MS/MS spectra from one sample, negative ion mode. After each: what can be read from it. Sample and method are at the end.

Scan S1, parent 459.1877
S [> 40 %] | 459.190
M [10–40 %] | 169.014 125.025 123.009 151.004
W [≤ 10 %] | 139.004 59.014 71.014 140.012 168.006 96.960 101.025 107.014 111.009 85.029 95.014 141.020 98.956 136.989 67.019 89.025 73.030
Likely formula C21H32O11 ([M-H]-, ion C21H31O11-). Confidence 0.99. Energy setting: 27.5.
Annotated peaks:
59.014 = C2H3O2-
67.019 = C4H3O-
71.014 = C3H3O2-
73.030 = C3H5O2-
85.029 = C4H5O2-
89.025 = C3H5O3-
95.014 = C5H3O2-
101.025 = C4H5O3-
111.009 = C5H3O3-
125.025 = C6H5O3-
140.012 = C6H4O4-•
141.020 = C6H5O4-
168.006 = C7H4O5-•
169.014 = C7H5O5-
459.190 = C21H31O11- (precursor)

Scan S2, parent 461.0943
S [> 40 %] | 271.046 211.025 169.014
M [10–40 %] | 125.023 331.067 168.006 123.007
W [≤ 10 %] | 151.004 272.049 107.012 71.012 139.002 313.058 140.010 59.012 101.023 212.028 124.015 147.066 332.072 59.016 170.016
Likely formula C18H22O14 ([M-H]-, ion C18H21O14-). Confidence 0.98. Energy setting: 27.5.
Annotated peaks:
168.006 = C7H4O5-•
169.014 = C7H5O5-
211.025 = C9H7O6-
271.046 = C11H11O8-
331.067 = C13H15O10-

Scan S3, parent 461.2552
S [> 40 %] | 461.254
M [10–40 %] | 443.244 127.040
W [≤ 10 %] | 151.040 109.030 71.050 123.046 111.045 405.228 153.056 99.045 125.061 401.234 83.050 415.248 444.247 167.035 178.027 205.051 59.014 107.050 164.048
Composition C26H37O7-; not identified further. Confidence 1.00. Energy setting: 27.5.
Annotated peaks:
59.014 = C2H3O2-
71.050 = C4H7O-
83.050 = C5H7O-
99.045 = C5H7O2-
107.050 = C7H7O-
109.030 = C6H5O2-
111.045 = C6H7O2-
123.046 = C7H7O2-
125.061 = C7H9O2-
127.040 = C6H7O3-
151.040 = C8H7O3-
153.056 = C8H9O3-
164.048 = C9H8O3-•
167.035 = C8H7O4-
178.027 = C9H6O4-•
205.051 = C11H9O4-
401.234 = C24H33O5-
405.228 = C23H33O6-
443.244 = C26H35O6-
461.254 = C26H37O7- (precursor)

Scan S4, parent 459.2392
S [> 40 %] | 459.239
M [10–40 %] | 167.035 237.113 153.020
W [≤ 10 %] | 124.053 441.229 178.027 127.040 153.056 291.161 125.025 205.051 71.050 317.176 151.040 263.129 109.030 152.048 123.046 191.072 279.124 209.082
Likely formula C26H36O7 ([M-H]-, ion C26H35O7-). Confidence 0.92. Energy setting: 27.5.
Annotated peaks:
71.050 = C4H7O-
109.030 = C6H5O2-
123.046 = C7H7O2-
124.053 = C7H8O2-•
125.025 = C6H5O3-
127.040 = C6H7O3-
151.040 = C8H7O3-
152.048 = C8H8O3-•
153.020 = C7H5O4-
153.056 = C8H9O3-
167.035 = C8H7O4-
178.027 = C9H6O4-•
191.072 = C11H11O3-
205.051 = C11H9O4-
209.082 = C11H13O4-
237.113 = C13H17O4-
263.129 = C15H19O4-
279.124 = C15H19O5-
291.161 = C17H23O4-
317.176 = C19H25O4-
441.229 = C26H33O6-
459.239 = C26H35O7- (precursor)

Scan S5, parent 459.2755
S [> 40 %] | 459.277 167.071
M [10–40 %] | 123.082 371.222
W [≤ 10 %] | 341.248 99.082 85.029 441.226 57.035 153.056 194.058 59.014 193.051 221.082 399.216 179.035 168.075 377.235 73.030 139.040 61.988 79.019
Likely formula C27H40O6 ([M-H]-, ion C27H39O6-). Confidence 0.75. Energy setting: 27.5.
Annotated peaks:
57.035 = C3H5O-
59.014 = C2H3O2-
73.030 = C3H5O2-
79.019 = C5H3O-
85.029 = C4H5O2-
99.082 = C6H11O-
123.082 = C8H11O-
139.040 = C7H7O3-
153.056 = C8H9O3-
167.071 = C9H11O3-
179.035 = C9H7O4-
193.051 = C10H9O4-
221.082 = C12H13O4-
341.248 = C23H33O2-
371.222 = C23H31O4-
377.235 = C22H33O5-
459.277 = C27H39O6- (precursor)

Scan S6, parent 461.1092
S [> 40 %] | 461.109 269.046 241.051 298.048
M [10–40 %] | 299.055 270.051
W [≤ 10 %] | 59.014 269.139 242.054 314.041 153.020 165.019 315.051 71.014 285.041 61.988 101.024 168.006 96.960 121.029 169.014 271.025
Likely formula C22H22O11 ([M-H]-, ion C22H21O11-). Class: Flavonoids. Confidence 0.99. Energy setting: 27.5.
Annotated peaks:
59.014 = C2H3O2-
153.020 = C7H5O4-
165.019 = C8H5O4-
241.051 = C14H9O4-
269.046 = C15H9O5-
298.048 = C16H10O6-•
315.051 = C16H11O7-
461.109 = C22H21O11- (precursor)

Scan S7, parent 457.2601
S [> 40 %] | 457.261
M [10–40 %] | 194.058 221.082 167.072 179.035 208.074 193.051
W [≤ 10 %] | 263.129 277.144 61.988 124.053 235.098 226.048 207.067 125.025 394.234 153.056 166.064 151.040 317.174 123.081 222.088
Best ion formula, uncertain: C27H37O6-. Confidence 0.80. Energy setting: 27.5.
Annotated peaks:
123.081 = C8H11O-
124.053 = C7H8O2-•
125.025 = C6H5O3-
151.040 = C8H7O3-
153.056 = C8H9O3-
166.064 = C9H10O3-•
167.072 = C9H11O3-
179.035 = C9H7O4-
193.051 = C10H9O4-
194.058 = C10H10O4-•
207.067 = C11H11O4-
208.074 = C11H12O4-•
221.082 = C12H13O4-
226.048 = C10H10O6-•
235.098 = C13H15O4-
263.129 = C15H19O4-
277.144 = C16H21O4-
457.261 = C27H37O6- (precursor)

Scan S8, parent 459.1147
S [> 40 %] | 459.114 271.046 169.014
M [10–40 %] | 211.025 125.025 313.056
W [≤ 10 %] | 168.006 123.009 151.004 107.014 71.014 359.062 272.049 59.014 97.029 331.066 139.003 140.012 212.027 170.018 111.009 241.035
Likely formula C19H24O13 ([M-H]-, ion C19H23O13-). Confidence 0.99. Energy setting: 27.5.
Annotated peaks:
59.014 = C2H3O2-
71.014 = C3H3O2-
97.029 = C5H5O2-
125.025 = C6H5O3-
168.006 = C7H4O5-•
169.014 = C7H5O5-
211.025 = C9H7O6-
271.046 = C11H11O8-
313.056 = C13H13O9-
359.062 = C14H15O11-
459.114 = C19H23O13- (precursor)

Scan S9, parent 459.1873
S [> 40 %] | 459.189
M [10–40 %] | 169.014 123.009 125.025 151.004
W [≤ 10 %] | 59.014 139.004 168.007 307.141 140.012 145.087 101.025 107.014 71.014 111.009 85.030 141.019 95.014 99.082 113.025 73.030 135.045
Likely formula C21H32O11 ([M-H]-, ion C21H31O11-). Confidence 0.99. Energy setting: 27.5.
Annotated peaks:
59.014 = C2H3O2-
71.014 = C3H3O2-
73.030 = C3H5O2-
85.030 = C4H5O2-
95.014 = C5H3O2-
99.082 = C6H11O-
101.025 = C4H5O3-
111.009 = C5H3O3-
113.025 = C5H5O3-
125.025 = C6H5O3-
135.045 = C8H7O2-
140.012 = C6H4O4-•
141.019 = C6H5O4-
145.087 = C7H13O3-
168.007 = C7H4O5-•
169.014 = C7H5O5-
307.141 = C13H23O8-
459.189 = C21H31O11- (precursor)

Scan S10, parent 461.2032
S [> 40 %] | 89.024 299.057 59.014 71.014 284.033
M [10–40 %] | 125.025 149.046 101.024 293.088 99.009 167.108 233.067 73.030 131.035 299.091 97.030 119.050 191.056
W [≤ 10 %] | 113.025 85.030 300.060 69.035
Likely formula C21H34O11 ([M-H]-, ion C21H33O11-). Confidence 0.96. Energy setting: 27.5.
Annotated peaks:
59.014 = C2H3O2-
69.035 = C4H5O-
71.014 = C3H3O2-
73.030 = C3H5O2-
85.030 = C4H5O2-
89.024 = C3H5O3-
97.030 = C5H5O2-
99.009 = C4H3O3-
101.024 = C4H5O3-
113.025 = C5H5O3-
119.050 = C8H7O-
125.025 = C6H5O3-
131.035 = C5H7O4-
149.046 = C5H9O5-
167.108 = C10H15O2-
191.056 = C7H11O6-
233.067 = C9H13O7-
293.088 = C11H17O9-

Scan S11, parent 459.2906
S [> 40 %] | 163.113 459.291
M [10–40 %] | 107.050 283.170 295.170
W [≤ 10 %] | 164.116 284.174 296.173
Likely formula C31H40O3 ([M-H]-, ion C31H39O3-). Class: Benzene and substituted derivatives. Confidence 1.00. Energy setting: 27.5.
Annotated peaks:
107.050 = C7H7O-
163.113 = C11H15O-
283.170 = C19H23O2-
295.170 = C20H23O2-
459.291 = C31H39O3- (precursor)
Structure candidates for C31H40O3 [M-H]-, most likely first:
Cc1cc(Cc2cc(C)cc(C(C)(C)C)c2O)c(O)c(Cc2cc(C)cc(C(C)(C)C)c2O)c1: 0.48
CCCCc1cc(C)cc(Cc2cc(C)cc(Cc3cc(C)cc(CCCC)c3O)c2O)c1O: 0.05
something else: 0.47

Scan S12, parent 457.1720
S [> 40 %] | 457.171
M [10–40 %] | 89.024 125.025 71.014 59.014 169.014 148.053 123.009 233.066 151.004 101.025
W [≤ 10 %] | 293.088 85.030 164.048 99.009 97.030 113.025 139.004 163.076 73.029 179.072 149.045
Likely formula C21H30O11 ([M-H]-, ion C21H29O11-). Class: Organooxygen compounds. Confidence 0.96. Energy setting: 27.5.
Annotated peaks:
59.014 = C2H3O2-
71.014 = C3H3O2-
73.029 = C3H5O2-
85.030 = C4H5O2-
89.024 = C3H5O3-
97.030 = C5H5O2-
99.009 = C4H3O3-
101.025 = C4H5O3-
113.025 = C5H5O3-
125.025 = C6H5O3-
148.053 = C9H8O2-•
149.045 = C5H9O5-
163.076 = C10H11O2-
164.048 = C9H8O3-•
169.014 = C7H5O5-
179.072 = C10H11O3-
233.066 = C9H13O7-
293.088 = C11H17O9-
457.171 = C21H29O11- (precursor)
Structure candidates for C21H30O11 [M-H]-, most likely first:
2-Methoxy-4-allylphenyl 6-O-apio-furanosyl-glucopyranoside, C=CCc1ccc(OC2OC(COC3OCC(O)(CO)C3O)C(O)C(O)C2O)c(OC)c1: 0.46
Gein, C=CCc1ccc(OC2OC(COC3OCC(O)C(O)C3O)C(O)C(O)C2O)c(OC)c1: 0.05
something else: 0.49

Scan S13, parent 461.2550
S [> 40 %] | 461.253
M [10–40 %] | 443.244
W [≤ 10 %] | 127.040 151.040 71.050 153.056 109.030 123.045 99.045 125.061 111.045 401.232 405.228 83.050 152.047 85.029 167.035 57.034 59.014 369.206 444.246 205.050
Composition C26H37O7-; not identified further. Confidence 1.00. Energy setting: 27.5.
Annotated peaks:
57.034 = C3H5O-
59.014 = C2H3O2-
71.050 = C4H7O-
83.050 = C5H7O-
85.029 = C4H5O2-
99.045 = C5H7O2-
109.030 = C6H5O2-
111.045 = C6H7O2-
123.045 = C7H7O2-
125.061 = C7H9O2-
127.040 = C6H7O3-
151.040 = C8H7O3-
152.047 = C8H8O3-•
153.056 = C8H9O3-
167.035 = C8H7O4-
205.050 = C11H9O4-
405.228 = C23H33O6-
443.244 = C26H35O6-
461.253 = C26H37O7- (precursor)

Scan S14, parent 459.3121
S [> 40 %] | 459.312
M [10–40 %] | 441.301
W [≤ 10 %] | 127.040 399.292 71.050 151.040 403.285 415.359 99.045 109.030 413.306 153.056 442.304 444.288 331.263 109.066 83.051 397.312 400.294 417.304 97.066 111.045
Composition C28H43O5-; not identified further. Confidence 1.00. Energy setting: 27.5.
Annotated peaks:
71.050 = C4H7O-
83.051 = C5H7O-
97.066 = C6H9O-
99.045 = C5H7O2-
109.030 = C6H5O2-
109.066 = C7H9O-
111.045 = C6H7O2-
127.040 = C6H7O3-
151.040 = C8H7O3-
153.056 = C8H9O3-
397.312 = C27H41O2-
399.292 = C26H39O3-
413.306 = C27H41O3-
441.301 = C28H41O4-
444.288 = C27H40O5-•
459.312 = C28H43O5- (precursor)

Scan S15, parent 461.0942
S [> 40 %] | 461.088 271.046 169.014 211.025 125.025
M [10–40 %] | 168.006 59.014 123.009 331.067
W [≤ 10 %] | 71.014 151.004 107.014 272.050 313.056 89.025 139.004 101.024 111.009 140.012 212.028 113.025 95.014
No annotation. Energy setting: 27.5.

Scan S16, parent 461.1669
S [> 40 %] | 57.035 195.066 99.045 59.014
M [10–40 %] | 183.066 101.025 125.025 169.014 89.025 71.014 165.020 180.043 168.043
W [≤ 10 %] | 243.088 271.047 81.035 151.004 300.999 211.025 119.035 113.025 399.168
Likely formula C20H30O12 ([M-H]-, ion C20H29O12-). Confidence 0.97. Energy setting: 27.5.
Annotated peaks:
57.035 = C3H5O-
59.014 = C2H3O2-
71.014 = C3H3O2-
81.035 = C5H5O-
89.025 = C3H5O3-
99.045 = C5H7O2-
101.025 = C4H5O3-
113.025 = C5H5O3-
119.035 = C4H7O4-
125.025 = C6H5O3-
165.020 = C8H5O4-
168.043 = C8H8O4-•
169.014 = C7H5O5-
180.043 = C9H8O4-•
183.066 = C9H11O4-
195.066 = C10H11O4-
211.025 = C9H7O6-
243.088 = C11H15O6-
271.047 = C11H11O8-
399.168 = C19H27O9-

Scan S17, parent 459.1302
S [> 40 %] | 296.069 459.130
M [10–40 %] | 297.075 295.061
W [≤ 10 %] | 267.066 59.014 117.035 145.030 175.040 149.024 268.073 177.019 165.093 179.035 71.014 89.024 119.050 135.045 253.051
Likely formula C23H24O10 ([M-H]-, ion C23H23O10-). Confidence 0.99. Energy setting: 27.5.
Annotated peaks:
267.066 = C16H11O4-
295.061 = C17H11O5-
296.069 = C17H12O5-•
459.130 = C23H23O10- (precursor)

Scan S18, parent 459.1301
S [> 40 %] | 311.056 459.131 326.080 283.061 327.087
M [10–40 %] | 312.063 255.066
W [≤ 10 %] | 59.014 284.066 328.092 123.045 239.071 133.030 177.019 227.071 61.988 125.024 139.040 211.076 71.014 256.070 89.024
Likely formula C23H24O10 ([M-H]-, ion C23H23O10-). Confidence 0.99. Energy setting: 27.5.
Annotated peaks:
59.014 = C2H3O2-
255.066 = C15H11O4-
283.061 = C16H11O5-
311.056 = C17H11O6-
326.080 = C18H14O6-•
459.131 = C23H23O10- (precursor)

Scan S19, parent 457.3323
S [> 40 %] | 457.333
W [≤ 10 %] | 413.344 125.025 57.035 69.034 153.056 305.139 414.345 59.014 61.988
Composition C29H45O4-; not identified further. Confidence 1.00. Energy setting: 27.5.
Annotated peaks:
57.035 = C3H5O-
59.014 = C2H3O2-
69.034 = C4H5O-
125.025 = C6H5O3-
153.056 = C8H9O3-
413.344 = C28H45O2-
457.333 = C29H45O4- (precursor)

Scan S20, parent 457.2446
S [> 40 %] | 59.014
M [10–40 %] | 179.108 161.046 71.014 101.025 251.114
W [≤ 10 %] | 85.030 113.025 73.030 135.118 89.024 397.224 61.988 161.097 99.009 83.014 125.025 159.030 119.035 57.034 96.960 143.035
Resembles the [M+HCOO]- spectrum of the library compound (CC1=CC2C(CC1OC1OC(CO)C(O)C(O)C1O)C(C)CC(=O)C2C(C)C, m/z 443.2287); the precursor differs by +CH2. So [M+HCOO]- of C22H36O7. Most simply one more CH2 (methylated form or homolog), position undetermined. Treat the relationship as a lead only. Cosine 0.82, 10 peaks. Energy setting: 27.5.
Annotated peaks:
59.014 = C2H3O2-
71.014 = C3H3O2-
73.030 = C3H5O2-
85.030 = C4H5O2-
89.024 = C3H5O3-
101.025 = C4H5O3-
113.025 = C5H5O3-
159.030 = C6H7O5-
161.046 = C6H9O5-
397.224 = C21H33O7-

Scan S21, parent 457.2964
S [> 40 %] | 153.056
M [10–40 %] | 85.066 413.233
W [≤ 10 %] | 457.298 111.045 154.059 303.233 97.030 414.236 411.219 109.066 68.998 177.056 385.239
Likely formula C28H42O5 ([M-H]-, ion C28H41O5-). Confidence 0.72. Energy setting: 27.5.
Annotated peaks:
85.066 = C5H9O-
111.045 = C6H7O2-
153.056 = C8H9O3-
303.233 = C20H31O2-
413.233 = C25H33O5-
457.298 = C28H41O5- (precursor)

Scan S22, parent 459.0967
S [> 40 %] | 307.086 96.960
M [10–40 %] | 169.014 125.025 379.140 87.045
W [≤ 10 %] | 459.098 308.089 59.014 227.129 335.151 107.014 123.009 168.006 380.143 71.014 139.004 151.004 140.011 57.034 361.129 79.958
Best formula C19H24O11S as [M-H]-; not identified further. Energy setting: 27.5.
Annotated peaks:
59.014 = C2H3O2-
87.045 = C4H7O2-
96.960 = HO4S-
125.025 = C6H5O3-
169.014 = C7H5O5-
227.129 = C12H19O4-
307.086 = C12H19O7S-
335.151 = C18H23O6-
379.140 = C19H23O8-
459.098 = C19H23O11S- (precursor)

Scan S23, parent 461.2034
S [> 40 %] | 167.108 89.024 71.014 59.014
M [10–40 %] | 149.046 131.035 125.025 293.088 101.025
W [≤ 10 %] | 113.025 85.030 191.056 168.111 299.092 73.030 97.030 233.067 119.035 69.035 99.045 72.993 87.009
Likely formula C21H34O11 ([M-H]-, ion C21H33O11-). Confidence 0.98. Energy setting: 27.5.
Annotated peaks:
59.014 = C2H3O2-
71.014 = C3H3O2-
73.030 = C3H5O2-
85.030 = C4H5O2-
89.024 = C3H5O3-
101.025 = C4H5O3-
113.025 = C5H5O3-
125.025 = C6H5O3-
131.035 = C5H7O4-
149.046 = C5H9O5-
167.108 = C10H15O2-
191.056 = C7H11O6-
293.088 = C11H17O9-

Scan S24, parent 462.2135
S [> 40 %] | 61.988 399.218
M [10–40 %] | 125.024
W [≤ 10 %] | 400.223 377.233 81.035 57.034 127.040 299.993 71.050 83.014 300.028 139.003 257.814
Best ion formula, uncertain: C24H32NO8-. Confidence 0.71. Energy setting: 27.5.
Annotated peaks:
125.024 = C6H5O3-

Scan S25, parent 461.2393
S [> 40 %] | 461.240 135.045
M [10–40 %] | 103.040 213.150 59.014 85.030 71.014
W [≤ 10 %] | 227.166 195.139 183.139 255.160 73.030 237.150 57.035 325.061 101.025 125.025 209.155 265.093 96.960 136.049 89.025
Likely formula C22H38O10 ([M-H]-, ion C22H37O10-). Confidence 0.82. Energy setting: 27.5.
Annotated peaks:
57.035 = C3H5O-
59.014 = C2H3O2-
71.014 = C3H3O2-
73.030 = C3H5O2-
85.030 = C4H5O2-
89.025 = C3H5O3-
101.025 = C4H5O3-
103.040 = C4H7O3-
125.025 = C6H5O3-
135.045 = C8H7O2-
183.139 = C11H19O2-
195.139 = C12H19O2-
209.155 = C13H21O2-
213.150 = C12H21O3-
227.166 = C13H23O3-
237.150 = C14H21O3-
255.160 = C14H23O4-
265.093 = C10H17O8-
461.240 = C22H37O10- (precursor)

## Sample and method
Source given for the study: Syzygium hancei
Mass spectrometer: Q Exactive
Title: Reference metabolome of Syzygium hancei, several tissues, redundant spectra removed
